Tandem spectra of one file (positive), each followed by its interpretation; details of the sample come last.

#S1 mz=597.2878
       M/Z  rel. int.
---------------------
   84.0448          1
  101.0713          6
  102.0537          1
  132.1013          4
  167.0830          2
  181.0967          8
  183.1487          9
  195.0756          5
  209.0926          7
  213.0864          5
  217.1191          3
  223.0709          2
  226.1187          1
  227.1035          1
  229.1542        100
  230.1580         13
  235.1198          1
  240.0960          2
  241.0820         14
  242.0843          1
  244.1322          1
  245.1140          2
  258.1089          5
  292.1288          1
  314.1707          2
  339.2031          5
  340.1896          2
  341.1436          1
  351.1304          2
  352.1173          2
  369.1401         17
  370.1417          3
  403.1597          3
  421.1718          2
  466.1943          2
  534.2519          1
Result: Peaks explained: 369.1401 C15H21N4O7+, 229.1542 C11H21N2O3+, 209.0926 C10H13N2O3+, 183.1487 C10H19N2O+, 181.0967 C9H13N2O2+, 101.0713 C4H9N2O+. Likely formula C26H40N6O10 ([M+H]+, ion C26H41N6O10+). Estimated probability 0.96. tR 185 s.

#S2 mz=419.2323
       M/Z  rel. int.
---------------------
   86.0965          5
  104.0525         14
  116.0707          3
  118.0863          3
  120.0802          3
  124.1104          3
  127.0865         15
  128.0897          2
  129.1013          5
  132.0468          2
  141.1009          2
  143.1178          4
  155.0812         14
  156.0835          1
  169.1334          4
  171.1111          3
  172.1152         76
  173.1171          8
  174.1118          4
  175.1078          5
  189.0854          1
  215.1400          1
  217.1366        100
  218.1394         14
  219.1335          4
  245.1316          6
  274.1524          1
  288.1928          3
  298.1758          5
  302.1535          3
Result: Main product ions: 217.1366 C10H21N2OS+, 172.1152 C9H18NS+. Likely formula C18H34N4O5S ([M+H]+, ion C18H35N4O5S+). Likely class: Polypeptides. Estimated probability 0.96. tR 203 s.
Ranked candidates for C18H34N4O5S [M+H]+: CSCCC(N)C(=O)NC(CC(C)C)C(=O)NCC(=O)NC(C(=O)O)C(C)C (in silico): 0.07 | CCC(C)C(NC(=O)C(N)CCSC)C(=O)NCC(=O)NC(C(=O)O)C(C)C (in silico): 0.05 | other: 0.88

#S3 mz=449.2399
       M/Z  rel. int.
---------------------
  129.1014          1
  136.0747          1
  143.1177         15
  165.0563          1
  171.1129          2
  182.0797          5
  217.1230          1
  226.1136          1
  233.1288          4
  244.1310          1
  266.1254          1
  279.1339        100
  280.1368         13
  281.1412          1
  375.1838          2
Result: Peaks explained: 279.1339 C14H19N2O4+, 182.0797 C9H12NO3+, 143.1177 C7H15N2O+. Likely formula C22H32N4O6 ([M+H]+, ion C22H33N4O6+). Likely class: Polypeptides. Estimated probability 1.00. tR 166 s.
Ranked candidates for C22H32N4O6 [M+H]+: CCC(C)C(NC(=O)CN)C(=O)N1CCCC1C(=O)NC(Cc1ccc(O)cc1)C(=O)O (in silico): 0.17 | CC(N)C(=O)NC(C(=O)N1CCCC1C(=O)NC(Cc1ccc(O)cc1)C(=O)O)C(C)C (in silico): 0.03 | CC(C)CC(NC(=O)CN)C(=O)N1CCCC1C(=O)NC(Cc1ccc(O)cc1)C(=O)O (in silico): 0.03 | other: 0.77

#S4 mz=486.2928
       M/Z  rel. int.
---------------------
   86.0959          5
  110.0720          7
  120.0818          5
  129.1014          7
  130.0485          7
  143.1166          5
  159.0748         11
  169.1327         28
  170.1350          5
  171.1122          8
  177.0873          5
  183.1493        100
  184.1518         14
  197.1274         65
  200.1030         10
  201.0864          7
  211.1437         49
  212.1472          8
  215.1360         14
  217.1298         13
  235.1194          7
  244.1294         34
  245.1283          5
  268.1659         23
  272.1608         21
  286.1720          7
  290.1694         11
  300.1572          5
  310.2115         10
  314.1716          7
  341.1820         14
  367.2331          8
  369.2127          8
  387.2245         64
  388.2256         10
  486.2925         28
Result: Likely formula C22H39N5O7 ([M+H]+, ion C22H40N5O7+). Likely class: Polypeptides. Estimated probability 0.98. tR 151 s.

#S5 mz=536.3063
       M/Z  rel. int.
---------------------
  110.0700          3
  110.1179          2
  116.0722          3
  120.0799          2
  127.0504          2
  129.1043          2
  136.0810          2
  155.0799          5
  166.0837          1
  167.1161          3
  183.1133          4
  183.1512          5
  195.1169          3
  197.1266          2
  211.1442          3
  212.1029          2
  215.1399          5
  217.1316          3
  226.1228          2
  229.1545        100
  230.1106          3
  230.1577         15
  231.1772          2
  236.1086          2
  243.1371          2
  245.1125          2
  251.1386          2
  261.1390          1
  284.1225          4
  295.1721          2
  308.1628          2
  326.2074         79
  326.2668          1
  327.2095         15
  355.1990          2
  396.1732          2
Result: Likely formula C26H41N5O7 ([M+H]+, ion C26H42N5O7+). Estimated probability 0.96. tR 290 s.
Ranked candidates for C26H41N5O7 [M+H]+: CCC(C)C(NC(=O)C1CCCN1C(=O)C1CCCN1C(=O)C(NC(=O)C1CCC(=O)N1)C(C)C)C(=O)O (in silico): 0.10 | CC(C)CC(NC(=O)C1CCCN1C(=O)C1CCCN1C(=O)C(NC(=O)C1CCC(=O)N1)C(C)C)C(=O)O (in silico): 0.06 | other: 0.84

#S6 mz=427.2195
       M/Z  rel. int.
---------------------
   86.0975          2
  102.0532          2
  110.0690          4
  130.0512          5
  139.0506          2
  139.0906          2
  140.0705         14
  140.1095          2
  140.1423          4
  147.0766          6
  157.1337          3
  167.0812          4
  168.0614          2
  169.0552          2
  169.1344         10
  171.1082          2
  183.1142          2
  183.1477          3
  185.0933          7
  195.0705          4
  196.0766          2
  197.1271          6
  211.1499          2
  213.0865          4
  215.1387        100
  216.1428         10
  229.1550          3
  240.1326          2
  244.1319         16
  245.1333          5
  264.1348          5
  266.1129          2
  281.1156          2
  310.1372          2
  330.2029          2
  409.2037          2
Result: Peaks explained: 244.1319 C15H18NO2+, 215.1387 C10H19N2O3+, 140.0705 C7H10NO2+. Composition C19H31N4O7+; not identified further. Estimated probability 0.90. tR 146 s.
Ranked candidates for C19H32N4O8 [M+H-H2O]+: CC(C)C(NC(=O)C1CCCN1C(=O)C(NC(=O)C(N)CCC(=O)O)C(C)O)C(=O)O (in silico): 0.17 | other: 0.83

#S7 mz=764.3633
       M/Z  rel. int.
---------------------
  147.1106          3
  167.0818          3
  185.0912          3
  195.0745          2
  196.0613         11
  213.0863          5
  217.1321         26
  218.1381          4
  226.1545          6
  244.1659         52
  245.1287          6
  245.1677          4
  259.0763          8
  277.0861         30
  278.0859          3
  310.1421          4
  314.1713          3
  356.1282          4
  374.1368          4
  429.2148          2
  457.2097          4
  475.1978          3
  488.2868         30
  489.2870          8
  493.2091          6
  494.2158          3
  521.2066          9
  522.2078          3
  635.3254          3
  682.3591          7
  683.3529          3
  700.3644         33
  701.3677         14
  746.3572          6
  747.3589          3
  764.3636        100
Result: Fragments: 682.3591 C31H52N7O8S+, 226.1545 C11H20N3O2+, 217.1321 C13H17N2O+, 195.0745 C9H11N2O3+, 185.0912 C8H13N2O3+, 167.0818 C8H11N2O2+. Likely formula C35H53N7O10S ([M+H]+, ion C35H54N7O10S+). Estimated probability 0.95. tR 158 s.

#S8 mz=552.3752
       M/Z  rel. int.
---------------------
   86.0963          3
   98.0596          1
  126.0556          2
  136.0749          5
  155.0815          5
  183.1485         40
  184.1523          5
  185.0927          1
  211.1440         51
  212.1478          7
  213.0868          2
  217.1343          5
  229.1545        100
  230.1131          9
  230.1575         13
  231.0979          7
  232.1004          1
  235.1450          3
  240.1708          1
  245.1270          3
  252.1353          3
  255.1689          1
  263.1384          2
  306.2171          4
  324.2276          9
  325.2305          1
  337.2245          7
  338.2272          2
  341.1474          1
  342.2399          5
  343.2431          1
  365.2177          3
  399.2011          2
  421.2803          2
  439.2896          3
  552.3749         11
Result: Fragments: 324.2276 C17H30N3O3+, 231.0979 C9H15N2O5+, 230.1131 C9H16N3O4+, 229.1545 C11H21N2O3+, 211.1440 C11H19N2O2+, 183.1485 C10H19N2O+. Likely formula C28H49N5O6 ([M+H]+, ion C28H50N5O6+). Estimated probability 0.90. tR 287 s.
Ranked candidates for C28H49N5O6 [M+H]+: CC(C)CC(N)C(=O)N1CCCC1C(=O)NC(CC(C)C)C(=O)N1CCCC1C(=O)NC(CC(C)C)C(=O)O: 0.11 | CCC(C)C(N)C(=O)N1CCCC1C(=O)NC(C(=O)N1CCCC1C(=O)NC(C(=O)O)C(C)CC)C(C)CC (in silico): 0.04 | other: 0.85

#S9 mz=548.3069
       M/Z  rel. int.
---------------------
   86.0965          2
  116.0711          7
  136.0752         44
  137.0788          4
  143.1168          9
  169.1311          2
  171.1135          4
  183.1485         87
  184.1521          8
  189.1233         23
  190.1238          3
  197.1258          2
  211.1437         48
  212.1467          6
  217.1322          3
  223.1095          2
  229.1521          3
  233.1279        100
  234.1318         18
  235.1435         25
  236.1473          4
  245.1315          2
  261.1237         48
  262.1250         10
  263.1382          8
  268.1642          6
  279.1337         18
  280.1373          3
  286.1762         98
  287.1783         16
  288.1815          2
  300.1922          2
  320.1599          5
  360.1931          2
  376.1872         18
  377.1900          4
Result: Fragment formulas: 261.1237 C14H17N2O3+, 235.1435 C13H19N2O2+, 233.1279 C13H17N2O2+, 211.1437 C11H19N2O2+, 183.1485 C10H19N2O+, 136.0752 C8H10NO+. Likely formula C27H41N5O7 ([M+H]+, ion C27H42N5O7+). Likely class: Polypeptides. Estimated probability 0.99. tR 199 s.
Ranked candidates for C27H41N5O7 [M+H]+: CC(C)CC(NC(=O)C1CCCN1C(=O)C(Cc1ccc(O)cc1)NC(=O)C(N)C(C)C)C(=O)NCC(=O)O (in silico): 0.07 | CC(C)CC(NC(=O)C1CCCN1C(=O)C(NC(=O)C(N)Cc1ccc(O)cc1)C(C)C)C(=O)NCC(=O)O (in silico): 0.03 | other: 0.90

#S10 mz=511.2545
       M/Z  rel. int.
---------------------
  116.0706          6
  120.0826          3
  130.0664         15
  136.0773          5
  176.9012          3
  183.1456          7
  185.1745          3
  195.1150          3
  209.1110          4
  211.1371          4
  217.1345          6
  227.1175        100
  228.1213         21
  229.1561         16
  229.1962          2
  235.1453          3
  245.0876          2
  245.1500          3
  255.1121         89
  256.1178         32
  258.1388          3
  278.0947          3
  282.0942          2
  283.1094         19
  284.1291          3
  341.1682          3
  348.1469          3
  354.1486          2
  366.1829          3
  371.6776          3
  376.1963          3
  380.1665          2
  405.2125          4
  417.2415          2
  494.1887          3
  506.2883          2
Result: Peaks explained: 255.1121 C15H15N2O2+, 227.1175 C14H15N2O+. Likely formula C27H34N4O6 ([M+H]+, ion C27H35N4O6+). Estimated probability 0.92. tR 328 s.

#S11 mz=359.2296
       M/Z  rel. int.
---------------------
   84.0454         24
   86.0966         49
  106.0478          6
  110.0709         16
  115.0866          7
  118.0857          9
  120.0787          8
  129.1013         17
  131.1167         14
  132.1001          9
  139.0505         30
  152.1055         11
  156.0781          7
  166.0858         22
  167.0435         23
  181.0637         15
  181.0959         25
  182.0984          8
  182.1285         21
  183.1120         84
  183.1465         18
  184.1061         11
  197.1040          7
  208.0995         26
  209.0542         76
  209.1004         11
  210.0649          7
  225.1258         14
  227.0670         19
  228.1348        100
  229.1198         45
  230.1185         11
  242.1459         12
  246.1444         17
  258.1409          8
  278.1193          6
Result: Peaks explained: 183.1120 C9H15N2O2+, 86.0966 C5H12N+. Likely formula C16H30N4O5 ([M+H]+, ion C16H31N4O5+). Likely class: Carboxylic acids and derivatives. Estimated probability 0.93. tR 152 s.
Ranked candidates for C16H30N4O5 [M+H]+: Ile-Gln-Val, CCC(C)C(N)C(=O)NC(CCC(N)=O)C(=O)NC(C(=O)O)C(C)C: 0.07 | Leu-Gln-Val, CC(C)CC(N)C(=O)NC(CCC(N)=O)C(=O)NC(C(=O)O)C(C)C: 0.04 | other: 0.89

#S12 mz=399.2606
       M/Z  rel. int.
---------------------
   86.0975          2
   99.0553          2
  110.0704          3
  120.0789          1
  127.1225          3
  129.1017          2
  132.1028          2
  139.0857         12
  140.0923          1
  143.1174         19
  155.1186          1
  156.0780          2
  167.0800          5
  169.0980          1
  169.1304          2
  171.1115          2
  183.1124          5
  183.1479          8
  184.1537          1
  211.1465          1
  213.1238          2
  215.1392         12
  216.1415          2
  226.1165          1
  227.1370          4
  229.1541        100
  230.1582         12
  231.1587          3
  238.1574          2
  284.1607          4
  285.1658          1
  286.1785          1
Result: Main product ions: 229.1541 C11H21N2O3+, 215.1392 C10H19N2O3+, 143.1174 C7H15N2O+. Likely formula C19H34N4O5 ([M+H]+, ion C19H35N4O5+). Estimated probability 0.98. tR 182 s.
Ranked candidates for C19H34N4O5 [M+H]+: CCC(C)C(NC(=O)C1CCCN1C(=O)C(NC(=O)C(C)N)C(C)C)C(=O)O: 0.18 | other: 0.82

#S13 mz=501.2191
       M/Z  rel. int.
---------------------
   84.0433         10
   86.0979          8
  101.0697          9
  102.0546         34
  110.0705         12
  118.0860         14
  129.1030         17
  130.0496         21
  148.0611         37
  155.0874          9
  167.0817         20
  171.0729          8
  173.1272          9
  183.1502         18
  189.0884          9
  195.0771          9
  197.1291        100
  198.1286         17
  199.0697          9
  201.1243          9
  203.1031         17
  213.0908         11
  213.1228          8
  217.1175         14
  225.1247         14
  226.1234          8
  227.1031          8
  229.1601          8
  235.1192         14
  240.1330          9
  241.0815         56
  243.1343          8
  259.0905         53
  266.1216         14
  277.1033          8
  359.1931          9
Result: Main product ions: 259.0905 C10H15N2O6+, 241.0815 C10H13N2O5+, 197.1291 C10H17N2O2+, 102.0546 C4H8NO2+. Composition C21H33N4O10+; not identified further. Estimated probability 0.94. tR 174 s.

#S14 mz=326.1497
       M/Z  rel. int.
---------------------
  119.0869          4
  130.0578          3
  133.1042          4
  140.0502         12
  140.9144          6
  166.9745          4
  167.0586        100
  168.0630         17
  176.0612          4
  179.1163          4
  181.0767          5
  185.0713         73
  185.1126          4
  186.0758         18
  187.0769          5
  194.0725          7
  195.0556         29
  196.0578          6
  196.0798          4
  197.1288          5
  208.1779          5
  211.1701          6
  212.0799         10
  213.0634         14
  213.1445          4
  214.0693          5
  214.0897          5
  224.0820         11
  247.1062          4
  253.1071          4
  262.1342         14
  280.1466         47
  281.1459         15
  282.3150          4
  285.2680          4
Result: Main product ions: 262.1342 C17H16N3+, 195.0556 C12H7N2O+, 185.0713 C11H9N2O+, 167.0586 C11H7N2+. Likely formula C18H19N3O3 ([M+H]+, ion C18H20N3O3+). Estimated probability 0.96. tR 372 s.
Ranked candidates for C18H19N3O3 [M+H]+: CCC(C)C(NC(=O)c1cc2c(cn1)[nH]c1ccccc12)C(=O)O: 0.12 | CCC(C)C(NC(=O)c1nccc2c1[nH]c1ccccc12)C(=O)O (in silico): 0.09 | CC(C)CC(NC(=O)c1cc2c(cn1)[nH]c1ccccc12)C(=O)O: 0.05 | other: 0.74

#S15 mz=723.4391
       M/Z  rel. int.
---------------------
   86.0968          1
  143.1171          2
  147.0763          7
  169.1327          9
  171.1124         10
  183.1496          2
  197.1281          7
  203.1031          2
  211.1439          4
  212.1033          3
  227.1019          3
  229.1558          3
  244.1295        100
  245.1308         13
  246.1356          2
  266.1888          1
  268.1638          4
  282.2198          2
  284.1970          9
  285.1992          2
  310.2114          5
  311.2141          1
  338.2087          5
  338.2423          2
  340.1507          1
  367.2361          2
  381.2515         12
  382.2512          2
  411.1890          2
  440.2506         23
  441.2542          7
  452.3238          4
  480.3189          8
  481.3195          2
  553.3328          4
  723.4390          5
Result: Main product ions: 197.1281 C10H17N2O2+, 171.1124 C8H15N2O2+, 169.1327 C9H17N2O+, 147.0763 C5H11N2O3+. Likely formula C34H58N8O9 ([M+H]+, ion C34H59N8O9+). Estimated probability 0.94. tR 227 s.

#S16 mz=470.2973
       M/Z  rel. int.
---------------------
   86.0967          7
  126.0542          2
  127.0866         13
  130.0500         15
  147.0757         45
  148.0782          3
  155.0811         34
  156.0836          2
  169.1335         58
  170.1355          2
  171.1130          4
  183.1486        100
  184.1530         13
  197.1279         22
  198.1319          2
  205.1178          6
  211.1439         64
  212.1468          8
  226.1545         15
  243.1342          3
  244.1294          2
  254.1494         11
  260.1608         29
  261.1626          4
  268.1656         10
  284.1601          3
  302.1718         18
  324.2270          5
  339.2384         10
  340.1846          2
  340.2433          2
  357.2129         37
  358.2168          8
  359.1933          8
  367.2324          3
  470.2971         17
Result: Fragments: 211.1439 C11H19N2O2+, 197.1279 C10H17N2O2+, 183.1486 C10H19N2O+, 169.1335 C9H17N2O+, 155.0811 C7H11N2O2+, 147.0757 C5H11N2O3+. Likely formula C22H39N5O6 ([M+H]+, ion C22H40N5O6+). Likely class: Polypeptides. Estimated probability 0.98. tR 159 s.

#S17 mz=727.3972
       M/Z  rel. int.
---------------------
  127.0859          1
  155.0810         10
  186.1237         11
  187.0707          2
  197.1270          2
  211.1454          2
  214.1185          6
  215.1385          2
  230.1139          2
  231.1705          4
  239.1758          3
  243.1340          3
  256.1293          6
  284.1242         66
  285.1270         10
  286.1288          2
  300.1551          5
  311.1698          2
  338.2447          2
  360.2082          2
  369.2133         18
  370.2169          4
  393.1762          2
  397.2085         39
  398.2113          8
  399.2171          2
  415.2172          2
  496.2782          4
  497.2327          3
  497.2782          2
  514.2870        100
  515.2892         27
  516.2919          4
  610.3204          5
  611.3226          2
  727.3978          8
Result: Main product ions: 186.1237 C8H16N3O2+, 155.0810 C7H11N2O2+. Likely formula C32H54N8O11 ([M+H]+, ion C32H55N8O11+). Estimated probability 0.92. tR 216 s.
Ranked candidates for C32H54N8O11 [M+H]+: CCC(C)C(NC(=O)C(CCC(=O)O)NC(=O)CNC(=O)C1CCCN1C(=O)C(NC(=O)C(N)CC(N)=O)C(C)C)C(=O)NC(C(=O)O)C(C)C (in silico): 0.08 | CC(C)CC(NC(=O)C(CCC(=O)O)NC(=O)CNC(=O)C1CCCN1C(=O)C(NC(=O)C(N)CC(N)=O)C(C)C)C(=O)NC(C(=O)O)C(C)C (in silico): 0.03 | other: 0.89

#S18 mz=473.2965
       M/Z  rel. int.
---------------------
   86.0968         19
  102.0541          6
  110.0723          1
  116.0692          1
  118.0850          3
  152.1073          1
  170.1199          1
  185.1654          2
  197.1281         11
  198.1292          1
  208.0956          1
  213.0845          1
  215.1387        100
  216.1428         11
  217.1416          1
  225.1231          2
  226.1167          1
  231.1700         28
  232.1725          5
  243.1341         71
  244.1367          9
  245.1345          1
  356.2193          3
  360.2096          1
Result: Main product ions: 243.1341 C11H19N2O4+, 231.1700 C11H23N2O3+, 215.1387 C10H19N2O3+, 197.1281 C10H17N2O2+, 102.0541 C4H8NO2+, 86.0968 C5H12N+. Composition C22H41N4O7+; not identified further. Estimated probability 0.94. tR 227 s.

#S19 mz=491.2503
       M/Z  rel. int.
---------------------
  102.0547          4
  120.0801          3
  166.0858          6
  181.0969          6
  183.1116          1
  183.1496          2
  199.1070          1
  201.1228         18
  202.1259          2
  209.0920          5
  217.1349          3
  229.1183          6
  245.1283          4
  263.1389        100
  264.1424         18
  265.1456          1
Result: Fragments: 263.1389 C14H19N2O3+, 229.1183 C10H17N2O4+, 201.1228 C9H17N2O3+, 166.0858 C9H12NO2+. Composition C24H35N4O7+; not identified further. Likely class: Carboxylic acids and derivatives. Estimated probability 1.00. tR 207 s.

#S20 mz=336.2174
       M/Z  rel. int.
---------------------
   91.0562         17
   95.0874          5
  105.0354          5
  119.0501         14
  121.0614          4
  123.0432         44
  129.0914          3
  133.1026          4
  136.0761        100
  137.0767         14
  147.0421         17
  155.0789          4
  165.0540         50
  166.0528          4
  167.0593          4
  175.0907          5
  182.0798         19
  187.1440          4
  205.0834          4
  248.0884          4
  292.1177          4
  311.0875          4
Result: Neutral formula C19H29NO4 ([M+H]+); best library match C10:0 N-Acyl Tyrosine, SMILES c1cc(CC(NC(=O)CCCCCCCCC)C(=O)O)ccc1O. tR 367 s.

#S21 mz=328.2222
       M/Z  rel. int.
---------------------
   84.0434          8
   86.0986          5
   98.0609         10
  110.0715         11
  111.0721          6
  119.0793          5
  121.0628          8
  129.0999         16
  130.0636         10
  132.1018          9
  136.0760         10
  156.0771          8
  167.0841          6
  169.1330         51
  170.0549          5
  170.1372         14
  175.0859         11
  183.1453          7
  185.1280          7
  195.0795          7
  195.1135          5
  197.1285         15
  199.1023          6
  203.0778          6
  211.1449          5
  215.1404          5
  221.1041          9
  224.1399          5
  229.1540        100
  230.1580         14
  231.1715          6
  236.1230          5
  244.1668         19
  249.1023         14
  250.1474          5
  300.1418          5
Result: Fragment formulas: 229.1540 C11H21N2O3+, 169.1330 C9H17N2O+. Likely formula C16H29N3O4 ([M+H]+, ion C16H30N3O4+). Estimated probability 0.99. tR 163 s.
Ranked candidates for C16H29N3O4 [M+H]+: Diprotin B, CC(C)CC(NC(=O)C1CCCN1C(=O)C(N)C(C)C)C(=O)O: 0.26 | CCC(C)C(NC(=O)C1CCCN1C(=O)C(N)C(C)C)C(=O)O: 0.18 | other: 0.56

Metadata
Organism: Staphylococcus aureus
Mass spectrometer: impact
Run details: strain: TCH1516; time: 3.5 h; medium: CA-MHB; method: positive polarity, MS2
Title: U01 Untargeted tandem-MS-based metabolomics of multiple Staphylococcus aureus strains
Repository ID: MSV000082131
